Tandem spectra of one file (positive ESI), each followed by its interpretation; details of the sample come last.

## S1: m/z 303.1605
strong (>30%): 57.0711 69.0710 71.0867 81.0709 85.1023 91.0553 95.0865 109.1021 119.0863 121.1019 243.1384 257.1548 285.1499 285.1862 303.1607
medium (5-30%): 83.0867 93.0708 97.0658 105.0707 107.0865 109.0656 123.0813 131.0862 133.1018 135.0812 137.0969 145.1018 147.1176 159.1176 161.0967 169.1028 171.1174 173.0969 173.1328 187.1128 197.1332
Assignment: The ion is C18H23O4+. Confidence 0.98. Elutes at 9.5 min.
Fragment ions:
- m/z 303.1607 C18H23O4+ precursor
- m/z 285.1499 C18H21O3+ loss of H2O
- m/z 257.1548 C17H21O2+ loss of CH2O2
- m/z 243.1384 C16H19O2+ loss of C2H4O2
- m/z 197.1332 C15H17+ loss of C3H6O4
- m/z 187.1128 C13H15O+ loss of C5H8O3
- m/z 173.1328 C13H17+ loss of C5H6O4
- m/z 173.0969 C12H13O+ loss of C6H10O3
- m/z 171.1174 C13H15+ loss of C5H8O4
- m/z 169.1028 C13H13+ loss of C5H10O4
- m/z 161.0967 C11H13O+ loss of C7H10O3
- m/z 159.1176 C12H15+ loss of C6H8O4
- m/z 147.1176 C11H15+ loss of C7H8O4
- m/z 145.1018 C11H13+ loss of C7H10O4
- m/z 137.0969 C9H13O+ loss of C9H10O3
- m/z 131.0862 C10H11+ loss of C8H12O4
- m/z 119.0863 C9H11+ loss of C9H12O4
- m/z 109.1021 C8H13+ loss of C10H10O4
- m/z 109.0656 C7H9O+ loss of C11H14O3
- m/z 107.0865 C8H11+ loss of C10H12O4
- m/z 105.0707 C8H9+ loss of C10H14O4
- m/z 97.0658 C6H9O+
- m/z 95.0865 C7H11+
- m/z 93.0708 C7H9+
- m/z 91.0553 C7H7+
- m/z 85.1023 C6H13+
- m/z 83.0867 C6H11+
- m/z 81.0709 C6H9+
- m/z 71.0867 C5H11+
- m/z 69.0710 C5H9+
- m/z 57.0711 C4H9+

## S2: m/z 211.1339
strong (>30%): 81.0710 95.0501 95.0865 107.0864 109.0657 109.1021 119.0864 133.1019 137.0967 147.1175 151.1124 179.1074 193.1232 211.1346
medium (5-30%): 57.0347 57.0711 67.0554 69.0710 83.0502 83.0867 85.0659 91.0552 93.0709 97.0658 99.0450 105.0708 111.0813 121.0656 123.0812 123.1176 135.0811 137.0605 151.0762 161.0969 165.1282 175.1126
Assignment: Ion C12H19O3+, likely [M+H]+ of C12H18O3; structure open. Confidence 0.73. Elutes at 9.3 min.
Fragment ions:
- m/z 211.1346 C12H19O3+ precursor
- m/z 193.1232 C12H17O2+ loss of H2O
- m/z 179.1074 C11H15O2+ loss of CH4O
- m/z 175.1126 C12H15O+ loss of 2 H2O
- m/z 165.1282 C11H17O+ loss of CH2O2
- m/z 161.0969 C11H13O+ loss of CH6O2
- m/z 151.1124 C10H15O+ loss of C2H4O2
- m/z 151.0762 C9H11O2+ loss of C3H8O
- m/z 147.1175 C11H15+ loss of CH2O2 + H2O
- m/z 137.0967 C9H13O+ loss of C3H6O2
- m/z 137.0605 C8H9O2+ loss of C4H10O
- m/z 123.1176 C9H15+ loss of C3H4O3
- m/z 121.0656 C8H9O+ loss of C4H10O2
- m/z 119.0864 C9H11+ loss of C3H8O3
- m/z 111.0813 C7H11O+ loss of C5H8O2
- m/z 109.1021 C8H13+ loss of C4H6O3
- m/z 109.0657 C7H9O+ loss of C5H10O2
- m/z 107.0864 C8H11+ loss of C4H8O3
- m/z 105.0708 C8H9+ loss of C4H10O3
- m/z 99.0450 C5H7O2+ loss of C7H12O
- m/z 97.0658 C6H9O+ loss of C6H10O2
- m/z 95.0865 C7H11+ loss of C5H8O3
- m/z 95.0501 C6H7O+ loss of C6H12O2
- m/z 93.0709 C7H9+ loss of C5H10O3
- m/z 91.0552 C7H7+ loss of C5H12O3
- m/z 85.0659 C5H9O+ loss of C7H10O2
- m/z 83.0867 C6H11+ loss of C6H8O3
- m/z 83.0502 C5H7O+ loss of C7H12O2
- m/z 81.0710 C6H9+ loss of C6H10O3
- m/z 69.0710 C5H9+ loss of C7H10O3
- m/z 67.0554 C5H7+ loss of C7H12O3
- m/z 57.0711 C4H9+ loss of C8H10O3
- m/z 57.0347 C3H5O+ loss of C9H14O2

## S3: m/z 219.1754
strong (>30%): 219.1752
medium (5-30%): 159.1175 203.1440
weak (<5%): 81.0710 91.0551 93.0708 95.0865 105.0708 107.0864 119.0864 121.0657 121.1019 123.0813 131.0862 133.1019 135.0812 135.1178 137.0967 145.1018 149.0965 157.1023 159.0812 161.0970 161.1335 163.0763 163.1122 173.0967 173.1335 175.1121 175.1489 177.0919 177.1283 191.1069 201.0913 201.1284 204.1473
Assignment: The ion is C15H23O+. Confidence 1.00. Elutes at 9.3 min.
Fragment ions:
- m/z 219.1752 C15H23O+ precursor
- m/z 203.1440 C14H19O+ loss of CH4
- m/z 177.1283 C12H17O+ loss of C3H6
- m/z 175.1489 C13H19+ loss of C2H4O
- m/z 175.1121 C12H15O+ loss of C3H8
- m/z 173.1335 C13H17+ loss of C2H6O
- m/z 163.1122 C11H15O+ loss of C4H8
- m/z 161.1335 C12H17+ loss of C3H6O
- m/z 161.0970 C11H13O+ loss of C4H10
- m/z 159.1175 C12H15+ loss of C3H8O
- m/z 157.1023 C12H13+ loss of C3H10O
- m/z 149.0965 C10H13O+ loss of C5H10
- m/z 145.1018 C11H13+ loss of C4H10O
- m/z 137.0967 C9H13O+ loss of C6H10
- m/z 135.1178 C10H15+ loss of C5H8O
- m/z 131.0862 C10H11+ loss of C5H12O
- m/z 121.0657 C8H9O+ loss of C7H14
- m/z 119.0864 C9H11+ loss of C6H12O
- m/z 107.0864 C8H11+ loss of C7H12O
- m/z 105.0708 C8H9+ loss of C7H14O
- m/z 95.0865 C7H11+ loss of C8H12O
- m/z 93.0708 C7H9+ loss of C8H14O
- m/z 91.0551 C7H7+ loss of C8H16O
- m/z 81.0710 C6H9+ loss of C9H14O

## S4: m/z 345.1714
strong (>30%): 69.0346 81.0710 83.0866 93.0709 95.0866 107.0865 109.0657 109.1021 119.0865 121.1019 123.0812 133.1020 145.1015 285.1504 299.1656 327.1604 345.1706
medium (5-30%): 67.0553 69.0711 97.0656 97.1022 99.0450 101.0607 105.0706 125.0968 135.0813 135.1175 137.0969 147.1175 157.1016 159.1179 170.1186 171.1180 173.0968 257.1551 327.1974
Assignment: The ion is C20H25O5+. Confidence 1.00. Elutes at 9.5 min.
Fragment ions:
- m/z 345.1706 C20H25O5+ precursor
- m/z 327.1604 C20H23O4+ loss of H2O
- m/z 299.1656 C19H23O3+ loss of CH2O2
- m/z 285.1504 C18H21O3+ loss of C2H4O2
- m/z 257.1551 C17H21O2+ loss of C3H4O3
- m/z 173.0968 C12H13O+ loss of C8H12O4
- m/z 171.1180 C13H15+ loss of C7H10O5
- m/z 159.1179 C12H15+ loss of C8H10O5
- m/z 157.1016 C12H13+ loss of C8H12O5
- m/z 147.1175 C11H15+ loss of C9H10O5
- m/z 145.1015 C11H13+
- m/z 137.0969 C9H13O+
- m/z 135.1175 C10H15+
- m/z 125.0968 C8H13O+
- m/z 119.0865 C9H11+
- m/z 109.1021 C8H13+
- m/z 109.0657 C7H9O+
- m/z 107.0865 C8H11+
- m/z 105.0706 C8H9+
- m/z 101.0607 C5H9O2+
- m/z 99.0450 C5H7O2+
- m/z 97.1022 C7H13+
- m/z 97.0656 C6H9O+
- m/z 95.0866 C7H11+
- m/z 93.0709 C7H9+
- m/z 83.0866 C6H11+
- m/z 81.0710 C6H9+
- m/z 69.0711 C5H9+
- m/z 69.0346 C4H5O+
- m/z 67.0553 C5H7+

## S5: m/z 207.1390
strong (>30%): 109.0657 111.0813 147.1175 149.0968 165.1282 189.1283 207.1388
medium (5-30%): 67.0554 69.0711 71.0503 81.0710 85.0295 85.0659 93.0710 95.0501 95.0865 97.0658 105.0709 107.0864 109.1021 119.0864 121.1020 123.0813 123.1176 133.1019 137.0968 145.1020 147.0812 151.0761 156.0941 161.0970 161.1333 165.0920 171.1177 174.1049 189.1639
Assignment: The ion is C13H19O2+. Confidence 1.00. Elutes at 9.3 min.
Fragment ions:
- m/z 207.1388 C13H19O2+ precursor
- m/z 189.1283 C13H17O+ loss of H2O
- m/z 174.1049 C12H14O+•
- m/z 171.1177 C13H15+ loss of 2 H2O
- m/z 165.1282 C11H17O+ loss of C2H2O
- m/z 165.0920 C10H13O2+ loss of C3H6
- m/z 161.1333 C12H17+ loss of CH2O2
- m/z 161.0970 C11H13O+ loss of C2H6O
- m/z 156.0941 C12H12+•
- m/z 151.0761 C9H11O2+ loss of C4H8
- m/z 149.0968 C10H13O+ loss of C3H6O
- m/z 147.1175 C11H15+ loss of C2H4O2
- m/z 147.0812 C10H11O+ loss of C3H8O
- m/z 145.1020 C11H13+ loss of C2H6O2
- m/z 137.0968 C9H13O+ loss of C4H6O
- m/z 123.1176 C9H15+ loss of C4H4O2
- m/z 119.0864 C9H11+ loss of C4H8O2
- m/z 111.0813 C7H11O+ loss of C6H8O
- m/z 109.1021 C8H13+ loss of C5H6O2
- m/z 109.0657 C7H9O+ loss of C6H10O
- m/z 107.0864 C8H11+ loss of C5H8O2
- m/z 105.0709 C8H9+ loss of C5H10O2
- m/z 97.0658 C6H9O+ loss of C7H10O
- m/z 95.0865 C7H11+ loss of C6H8O2
- m/z 95.0501 C6H7O+ loss of C7H12O
- m/z 93.0710 C7H9+ loss of C6H10O2
- m/z 85.0659 C5H9O+ loss of C8H10O
- m/z 85.0295 C4H5O2+ loss of C9H14
- m/z 81.0710 C6H9+ loss of C7H10O2
- m/z 71.0503 C4H7O+ loss of C9H12O
- m/z 69.0711 C5H9+ loss of C8H10O2
- m/z 67.0554 C5H7+ loss of C8H12O2

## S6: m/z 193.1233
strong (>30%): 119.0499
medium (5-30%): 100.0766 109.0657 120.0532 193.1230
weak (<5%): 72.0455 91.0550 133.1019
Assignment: The ion is C12H17O2+. Confidence 1.00. Elutes at 9.5 min.
Fragment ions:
- m/z 193.1230 C12H17O2+ precursor
- m/z 119.0499 C8H7O+ loss of C4H10O
- m/z 109.0657 C7H9O+ loss of C5H8O
- m/z 91.0550 C7H7+ loss of C5H10O2

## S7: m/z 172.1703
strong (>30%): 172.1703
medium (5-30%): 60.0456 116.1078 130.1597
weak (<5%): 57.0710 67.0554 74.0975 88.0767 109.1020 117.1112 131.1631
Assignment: The ion is C10H22NO+. Confidence 1.00. Elutes at 9.4 min.
Fragment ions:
- m/z 172.1703 C10H22NO+ precursor
- m/z 130.1597 C8H20N+ loss of C2H2O
- m/z 116.1078 C6H14NO+ loss of C4H8
- m/z 109.1020 C8H13+ loss of C2H9NO
- m/z 88.0767 C4H10NO+ loss of C6H12
- m/z 74.0975 C4H12N+ loss of C6H10O
- m/z 67.0554 C5H7+ loss of C5H15NO
- m/z 60.0456 C2H6NO+ loss of C8H16
- m/z 57.0710 C4H9+ loss of C6H13NO

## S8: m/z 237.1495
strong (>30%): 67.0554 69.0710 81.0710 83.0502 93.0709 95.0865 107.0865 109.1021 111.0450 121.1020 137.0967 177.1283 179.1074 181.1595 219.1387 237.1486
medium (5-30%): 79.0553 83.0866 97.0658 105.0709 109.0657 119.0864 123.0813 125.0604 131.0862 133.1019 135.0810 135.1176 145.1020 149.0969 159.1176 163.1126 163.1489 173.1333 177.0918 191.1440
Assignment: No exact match. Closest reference: Dihydroartemisinin, CC1CCC2C(C)C(O)OC3OC4(C)CCC1C32OO4 ([M+H-2H2O]+ 249.1485), shifted by -12.0000 (-C). Ion formula C14H21O3+. Treat the relationship as a lead only. Elutes at 9.4 min.
Fragment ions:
- m/z 237.1486 C14H21O3+ precursor
- m/z 219.1387 C14H19O2+ loss of H2O
- m/z 191.1440 C13H19O+ loss of CH2O2
- m/z 179.1074 C11H15O2+ loss of C3H6O
- m/z 177.1283 C12H17O+ loss of C2H4O2
- m/z 173.1333 C13H17+ loss of CH2O2 + H2O
- m/z 163.1489 C12H19+ loss of C2H2O3
- m/z 163.1126 C11H15O+ loss of C3H6O2
- m/z 159.1176 C12H15+ loss of C2H6O3
- m/z 149.0969 C10H13O+ loss of C4H8O2
- m/z 145.1020 C11H13+ loss of C3H8O3
- m/z 137.0967 C9H13O+ loss of C5H8O2
- m/z 135.1176 C10H15+ loss of C4H6O3
- m/z 131.0862 C10H11+ loss of C4H10O3
- m/z 125.0604 C7H9O2+ loss of C7H12O
- m/z 119.0864 C9H11+ loss of C5H10O3
- m/z 109.1021 C8H13+ loss of C6H8O3
- m/z 109.0657 C7H9O+ loss of C7H12O2
- m/z 107.0865 C8H11+ loss of C6H10O3
- m/z 105.0709 C8H9+ loss of C6H12O3
- m/z 97.0658 C6H9O+ loss of C8H12O2
- m/z 95.0865 C7H11+ loss of C7H10O3
- m/z 93.0709 C7H9+ loss of C7H12O3
- m/z 83.0866 C6H11+ loss of C8H10O3
- m/z 83.0502 C5H7O+ loss of C9H14O2
- m/z 81.0710 C6H9+ loss of C8H12O3
- m/z 79.0553 C6H7+ loss of C8H14O3
- m/z 69.0710 C5H9+ loss of C9H12O3
- m/z 67.0554 C5H7+ loss of C9H14O3

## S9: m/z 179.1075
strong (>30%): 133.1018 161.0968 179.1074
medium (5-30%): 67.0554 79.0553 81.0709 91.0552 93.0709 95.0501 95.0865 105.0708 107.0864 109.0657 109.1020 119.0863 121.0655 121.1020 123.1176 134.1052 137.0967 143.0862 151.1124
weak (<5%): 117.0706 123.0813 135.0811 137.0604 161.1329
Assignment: The ion is C11H15O2+. Confidence 1.00. Elutes at 9.5 min.
Fragment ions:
- m/z 179.1074 C11H15O2+ precursor
- m/z 161.0968 C11H13O+ loss of H2O
- m/z 151.1124 C10H15O+ loss of CO
- m/z 143.0862 C11H11+ loss of 2 H2O
- m/z 137.0967 C9H13O+ loss of C2H2O
- m/z 137.0604 C8H9O2+ loss of C3H6
- m/z 123.1176 C9H15+ loss of C2O2
- m/z 121.0655 C8H9O+ loss of C3H6O
- m/z 119.0863 C9H11+ loss of C2H4O2
- m/z 117.0706 C9H9+ loss of C2H6O2
- m/z 109.1020 C8H13+ loss of C3H2O2
- m/z 109.0657 C7H9O+ loss of C4H6O
- m/z 107.0864 C8H11+ loss of C3H4O2
- m/z 105.0708 C8H9+ loss of C3H6O2
- m/z 95.0865 C7H11+ loss of C4H4O2
- m/z 95.0501 C6H7O+ loss of C5H8O
- m/z 93.0709 C7H9+ loss of C4H6O2
- m/z 91.0552 C7H7+ loss of C4H8O2
- m/z 81.0709 C6H9+ loss of C5H6O2
- m/z 79.0553 C6H7+ loss of C5H8O2
- m/z 67.0554 C5H7+ loss of C6H8O2

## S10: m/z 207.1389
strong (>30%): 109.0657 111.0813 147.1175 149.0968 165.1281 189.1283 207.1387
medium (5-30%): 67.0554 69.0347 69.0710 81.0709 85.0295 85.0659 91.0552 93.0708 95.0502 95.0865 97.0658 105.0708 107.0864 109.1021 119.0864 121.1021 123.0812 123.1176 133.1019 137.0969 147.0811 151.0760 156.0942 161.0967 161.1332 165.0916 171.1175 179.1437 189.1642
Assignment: The ion is C13H19O2+. Confidence 1.00. Elutes at 9.5 min.
Fragment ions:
- m/z 207.1387 C13H19O2+ precursor
- m/z 189.1283 C13H17O+ loss of H2O
- m/z 179.1437 C12H19O+ loss of CO
- m/z 171.1175 C13H15+ loss of 2 H2O
- m/z 165.1281 C11H17O+ loss of C2H2O
- m/z 165.0916 C10H13O2+ loss of C3H6
- m/z 161.1332 C12H17+ loss of CH2O2
- m/z 161.0967 C11H13O+ loss of C2H6O
- m/z 156.0942 C12H12+•
- m/z 151.0760 C9H11O2+ loss of C4H8
- m/z 149.0968 C10H13O+ loss of C3H6O
- m/z 147.1175 C11H15+ loss of C2H4O2
- m/z 147.0811 C10H11O+ loss of C3H8O
- m/z 137.0969 C9H13O+ loss of C4H6O
- m/z 123.1176 C9H15+ loss of C4H4O2
- m/z 119.0864 C9H11+ loss of C4H8O2
- m/z 111.0813 C7H11O+ loss of C6H8O
- m/z 109.1021 C8H13+ loss of C5H6O2
- m/z 109.0657 C7H9O+ loss of C6H10O
- m/z 107.0864 C8H11+ loss of C5H8O2
- m/z 105.0708 C8H9+ loss of C5H10O2
- m/z 97.0658 C6H9O+ loss of C7H10O
- m/z 95.0865 C7H11+ loss of C6H8O2
- m/z 95.0502 C6H7O+ loss of C7H12O
- m/z 93.0708 C7H9+ loss of C6H10O2
- m/z 91.0552 C7H7+ loss of C6H12O2
- m/z 85.0659 C5H9O+ loss of C8H10O
- m/z 85.0295 C4H5O2+ loss of C9H14
- m/z 81.0709 C6H9+ loss of C7H10O2
- m/z 69.0710 C5H9+ loss of C8H10O2
- m/z 69.0347 C4H5O+ loss of C9H14O
- m/z 67.0554 C5H7+ loss of C8H12O2

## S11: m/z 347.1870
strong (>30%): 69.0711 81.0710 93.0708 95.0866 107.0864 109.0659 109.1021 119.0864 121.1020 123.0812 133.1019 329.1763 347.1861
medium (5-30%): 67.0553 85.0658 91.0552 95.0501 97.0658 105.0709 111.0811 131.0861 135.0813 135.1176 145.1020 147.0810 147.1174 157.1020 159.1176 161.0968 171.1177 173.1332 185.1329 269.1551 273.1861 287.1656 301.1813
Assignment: The ion is C20H27O5+. Confidence 1.00. Elutes at 9.4 min.
Fragment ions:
- m/z 347.1861 C20H27O5+ precursor
- m/z 329.1763 C20H25O4+ loss of H2O
- m/z 301.1813 C19H25O3+ loss of CH2O2
- m/z 287.1656 C18H23O3+ loss of C2H4O2
- m/z 273.1861 C18H25O2+ loss of C2H2O3
- m/z 269.1551 C18H21O2+ loss of C2H6O3
- m/z 185.1329 C14H17+ loss of C6H10O5
- m/z 173.1332 C13H17+ loss of C7H10O5
- m/z 171.1177 C13H15+ loss of C7H12O5
- m/z 161.0968 C11H13O+ loss of C9H14O4
- m/z 159.1176 C12H15+ loss of C8H12O5
- m/z 157.1020 C12H13+ loss of C8H14O5
- m/z 147.1174 C11H15+
- m/z 147.0810 C10H11O+
- m/z 145.1020 C11H13+
- m/z 135.1176 C10H15+
- m/z 131.0861 C10H11+
- m/z 119.0864 C9H11+
- m/z 111.0811 C7H11O+
- m/z 109.1021 C8H13+
- m/z 109.0659 C7H9O+
- m/z 107.0864 C8H11+
- m/z 105.0709 C8H9+
- m/z 97.0658 C6H9O+
- m/z 95.0866 C7H11+
- m/z 95.0501 C6H7O+
- m/z 93.0708 C7H9+
- m/z 91.0552 C7H7+
- m/z 85.0658 C5H9O+
- m/z 81.0710 C6H9+
- m/z 69.0711 C5H9+
- m/z 67.0553 C5H7+

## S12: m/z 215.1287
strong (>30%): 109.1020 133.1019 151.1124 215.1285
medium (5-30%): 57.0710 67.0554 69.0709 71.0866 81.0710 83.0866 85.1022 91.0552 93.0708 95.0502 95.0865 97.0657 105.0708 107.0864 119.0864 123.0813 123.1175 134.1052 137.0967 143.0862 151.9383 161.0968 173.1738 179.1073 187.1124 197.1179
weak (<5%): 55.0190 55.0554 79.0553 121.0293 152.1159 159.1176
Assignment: The ion is C11H19O4+. Confidence 1.00. Elutes at 9.4 min.
Fragment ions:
- m/z 215.1285 C11H19O4+ precursor
- m/z 197.1179 C11H17O3+ loss of H2O
- m/z 179.1073 C11H15O2+ loss of 2 H2O
- m/z 161.0968 C11H13O+ loss of 3 H2O
- m/z 151.1124 C10H15O+ loss of CH2O2 + H2O
- m/z 143.0862 C11H11+ loss of H8O4
- m/z 137.0967 C9H13O+ loss of C2H6O3
- m/z 123.1175 C9H15+ loss of C2H4O4
- m/z 119.0864 C9H11+ loss of C2H8O4
- m/z 109.1020 C8H13+ loss of C3H6O4
- m/z 107.0864 C8H11+ loss of C3H8O4
- m/z 105.0708 C8H9+ loss of C3H10O4
- m/z 97.0657 C6H9O+ loss of C5H10O3
- m/z 95.0865 C7H11+ loss of C4H8O4
- m/z 95.0502 C6H7O+ loss of C5H12O3
- m/z 93.0708 C7H9+ loss of C4H10O4
- m/z 91.0552 C7H7+ loss of C4H12O4
- m/z 85.1022 C6H13+ loss of C5H6O4
- m/z 83.0866 C6H11+ loss of C5H8O4
- m/z 81.0710 C6H9+ loss of C5H10O4
- m/z 79.0553 C6H7+ loss of C5H12O4
- m/z 71.0866 C5H11+ loss of C6H8O4
- m/z 69.0709 C5H9+ loss of C6H10O4
- m/z 67.0554 C5H7+ loss of C6H12O4
- m/z 57.0710 C4H9+ loss of C7H10O4
- m/z 55.0554 C4H7+ loss of C7H12O4
- m/z 55.0190 C3H3O+ loss of C8H16O3

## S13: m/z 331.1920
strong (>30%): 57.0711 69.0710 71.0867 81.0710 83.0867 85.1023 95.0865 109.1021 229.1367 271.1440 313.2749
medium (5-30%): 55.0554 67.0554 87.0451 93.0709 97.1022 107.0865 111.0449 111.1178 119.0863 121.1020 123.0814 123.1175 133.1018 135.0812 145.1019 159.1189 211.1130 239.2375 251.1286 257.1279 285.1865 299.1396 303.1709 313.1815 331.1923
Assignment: The ion is C20H27O4+. Confidence 1.00. Elutes at 9.5 min.
Fragment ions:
- m/z 331.1923 C20H27O4+ precursor
- m/z 313.1815 C20H25O3+ loss of H2O
- m/z 285.1865 C19H25O2+ loss of CH2O2
- m/z 251.1286 C14H19O4+ loss of C6H8
- m/z 211.1130 C15H15O+ loss of C5H12O3
- m/z 145.1019 C11H13+ loss of C9H14O4
- m/z 123.1175 C9H15+
- m/z 119.0863 C9H11+
- m/z 111.1178 C8H15+
- m/z 111.0449 C6H7O2+
- m/z 109.1021 C8H13+
- m/z 107.0865 C8H11+
- m/z 97.1022 C7H13+
- m/z 95.0865 C7H11+
- m/z 93.0709 C7H9+
- m/z 87.0451 C4H7O2+
- m/z 85.1023 C6H13+
- m/z 83.0867 C6H11+
- m/z 81.0710 C6H9+
- m/z 71.0867 C5H11+
- m/z 69.0710 C5H9+
- m/z 67.0554 C5H7+
- m/z 57.0711 C4H9+
- m/z 55.0554 C4H7+

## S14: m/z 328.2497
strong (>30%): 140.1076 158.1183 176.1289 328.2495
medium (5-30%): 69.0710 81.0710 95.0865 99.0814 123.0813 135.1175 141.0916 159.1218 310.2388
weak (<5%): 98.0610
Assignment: [M+H]+ of C18H33NO4; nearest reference N1C(=O)CCCCCCCC(C)OC(=O)CC(O)C1CC(C)C, or a close isomer. Elutes at 9.5 min.
Fragment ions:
- m/z 328.2495 C18H34NO4+ precursor
- m/z 310.2388 C18H32NO3+ loss of H2O
- m/z 176.1289 C8H18NO3+ loss of C10H16O
- m/z 158.1183 C8H16NO2+ loss of C10H18O2
- m/z 140.1076 C8H14NO+ loss of C10H20O3
- m/z 135.1175 C10H15+ loss of C8H19NO4

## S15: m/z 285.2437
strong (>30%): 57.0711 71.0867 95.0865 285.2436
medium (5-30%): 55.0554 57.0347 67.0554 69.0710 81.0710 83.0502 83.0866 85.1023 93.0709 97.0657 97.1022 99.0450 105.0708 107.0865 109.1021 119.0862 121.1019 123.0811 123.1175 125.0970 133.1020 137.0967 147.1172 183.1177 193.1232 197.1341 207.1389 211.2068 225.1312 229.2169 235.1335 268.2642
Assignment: The ion is C17H33O3+. Confidence 1.00. Elutes at 9.5 min.
Fragment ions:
- m/z 285.2436 C17H33O3+ precursor
- m/z 229.2169 C14H29O2+ loss of C3H4O
- m/z 211.2068 C14H27O+ loss of C3H6O2
- m/z 147.1172 C11H15+ loss of C6H18O3
- m/z 137.0967 C9H13O+ loss of C8H20O2
- m/z 125.0970 C8H13O+ loss of C9H20O2
- m/z 123.1175 C9H15+ loss of C8H18O3
- m/z 119.0862 C9H11+ loss of C8H22O3
- m/z 109.1021 C8H13+ loss of C9H20O3
- m/z 107.0865 C8H11+ loss of C9H22O3
- m/z 105.0708 C8H9+ loss of C9H24O3
- m/z 99.0450 C5H7O2+ loss of C12H26O
- m/z 97.1022 C7H13+ loss of C10H20O3
- m/z 97.0657 C6H9O+ loss of C11H24O2
- m/z 95.0865 C7H11+ loss of C10H22O3
- m/z 93.0709 C7H9+ loss of C10H24O3
- m/z 85.1023 C6H13+
- m/z 83.0866 C6H11+
- m/z 83.0502 C5H7O+
- m/z 81.0710 C6H9+
- m/z 71.0867 C5H11+
- m/z 69.0710 C5H9+
- m/z 67.0554 C5H7+
- m/z 57.0711 C4H9+
- m/z 57.0347 C3H5O+
- m/z 55.0554 C4H7+

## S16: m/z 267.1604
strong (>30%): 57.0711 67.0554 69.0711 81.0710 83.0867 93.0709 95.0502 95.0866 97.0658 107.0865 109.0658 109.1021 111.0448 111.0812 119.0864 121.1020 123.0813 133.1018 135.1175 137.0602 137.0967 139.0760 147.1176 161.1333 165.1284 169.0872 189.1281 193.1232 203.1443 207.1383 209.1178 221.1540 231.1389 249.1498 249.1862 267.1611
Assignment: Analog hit: Walleminone | C=C1CC(O)C(O)C(C)C(=O)CC2C1CC2(C)C | [M+H]+ | delta +13.9793 | +O -H2. That gives C15H22O4 ([M+H]+). The link is tentative. Elutes at 9.5 min.
Fragment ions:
- m/z 267.1611 C15H23O4+ precursor
- m/z 249.1498 C15H21O3+ loss of H2O
- m/z 231.1389 C15H19O2+ loss of 2 H2O
- m/z 203.1443 C14H19O+ loss of CH2O2 + H2O
- m/z 193.1232 C12H17O2+ loss of C3H6O2
- m/z 189.1281 C13H17O+ loss of C2H6O3
- m/z 169.0872 C9H13O3+ loss of C6H10O
- m/z 165.1284 C11H17O+ loss of C4H6O3
- m/z 161.1333 C12H17+ loss of C3H6O4
- m/z 147.1176 C11H15+ loss of C4H8O4
- m/z 139.0760 C8H11O2+ loss of C7H12O2
- m/z 137.0967 C9H13O+ loss of C6H10O3
- m/z 137.0602 C8H9O2+ loss of C7H14O2
- m/z 135.1175 C10H15+ loss of C5H8O4
- m/z 119.0864 C9H11+ loss of C6H12O4
- m/z 111.0812 C7H11O+ loss of C8H12O3
- m/z 111.0448 C6H7O2+ loss of C9H16O2
- m/z 109.1021 C8H13+ loss of C7H10O4
- m/z 109.0658 C7H9O+ loss of C8H14O3
- m/z 107.0865 C8H11+ loss of C7H12O4
- m/z 97.0658 C6H9O+ loss of C9H14O3
- m/z 95.0866 C7H11+ loss of C8H12O4
- m/z 95.0502 C6H7O+ loss of C9H16O3
- m/z 93.0709 C7H9+ loss of C8H14O4
- m/z 83.0867 C6H11+ loss of C9H12O4
- m/z 81.0710 C6H9+ loss of C9H14O4
- m/z 69.0711 C5H9+ loss of C10H14O4
- m/z 67.0554 C5H7+
- m/z 57.0711 C4H9+

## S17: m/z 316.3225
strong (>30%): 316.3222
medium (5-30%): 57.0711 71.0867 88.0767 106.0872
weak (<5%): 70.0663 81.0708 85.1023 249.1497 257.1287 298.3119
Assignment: The ion is C19H42NO2+. Confidence 1.00. Elutes at 9.5 min.
Fragment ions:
- m/z 316.3222 C19H42NO2+ precursor
- m/z 298.3119 C19H40NO+ loss of H2O
- m/z 85.1023 C6H13+
- m/z 81.0708 C6H9+
- m/z 71.0867 C5H11+
- m/z 57.0711 C4H9+

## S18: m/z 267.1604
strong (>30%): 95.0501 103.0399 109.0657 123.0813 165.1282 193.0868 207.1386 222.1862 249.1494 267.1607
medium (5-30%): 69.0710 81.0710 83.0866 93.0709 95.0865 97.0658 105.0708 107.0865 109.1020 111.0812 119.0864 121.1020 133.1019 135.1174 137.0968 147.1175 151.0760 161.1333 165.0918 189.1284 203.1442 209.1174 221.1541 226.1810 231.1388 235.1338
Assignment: The ion is C15H23O4+. Confidence 1.00. Elutes at 9.3 min.
Fragment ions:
- m/z 267.1607 C15H23O4+ precursor
- m/z 249.1494 C15H21O3+ loss of H2O
- m/z 235.1338 C14H19O3+ loss of CH4O
- m/z 231.1388 C15H19O2+ loss of 2 H2O
- m/z 221.1541 C14H21O2+ loss of CH2O2
- m/z 209.1174 C12H17O3+ loss of C3H6O
- m/z 207.1386 C13H19O2+ loss of C2H4O2
- m/z 203.1442 C14H19O+ loss of CH2O2 + H2O
- m/z 193.0868 C11H13O3+ loss of C4H10O
- m/z 189.1284 C13H17O+ loss of C2H6O3
- m/z 165.1282 C11H17O+ loss of C4H6O3
- m/z 165.0918 C10H13O2+ loss of C5H10O2
- m/z 161.1333 C12H17+ loss of C3H6O4
- m/z 151.0760 C9H11O2+ loss of C6H12O2
- m/z 147.1175 C11H15+ loss of C4H8O4
- m/z 137.0968 C9H13O+ loss of C6H10O3
- m/z 135.1174 C10H15+ loss of C5H8O4
- m/z 119.0864 C9H11+ loss of C6H12O4
- m/z 111.0812 C7H11O+ loss of C8H12O3
- m/z 109.1020 C8H13+ loss of C7H10O4
- m/z 109.0657 C7H9O+ loss of C8H14O3
- m/z 107.0865 C8H11+ loss of C7H12O4
- m/z 105.0708 C8H9+ loss of C7H14O4
- m/z 103.0399 C4H7O3+ loss of C11H16O
- m/z 97.0658 C6H9O+ loss of C9H14O3
- m/z 95.0865 C7H11+ loss of C8H12O4
- m/z 95.0501 C6H7O+ loss of C9H16O3
- m/z 93.0709 C7H9+ loss of C8H14O4
- m/z 83.0866 C6H11+ loss of C9H12O4
- m/z 81.0710 C6H9+ loss of C9H14O4
- m/z 69.0710 C5H9+ loss of C10H14O4

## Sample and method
Source given for the study: environmental samples
Material: algae extract 45% in marine DOM
Extract: PPL solid-phase extraction
Method: laboratory 12
Title: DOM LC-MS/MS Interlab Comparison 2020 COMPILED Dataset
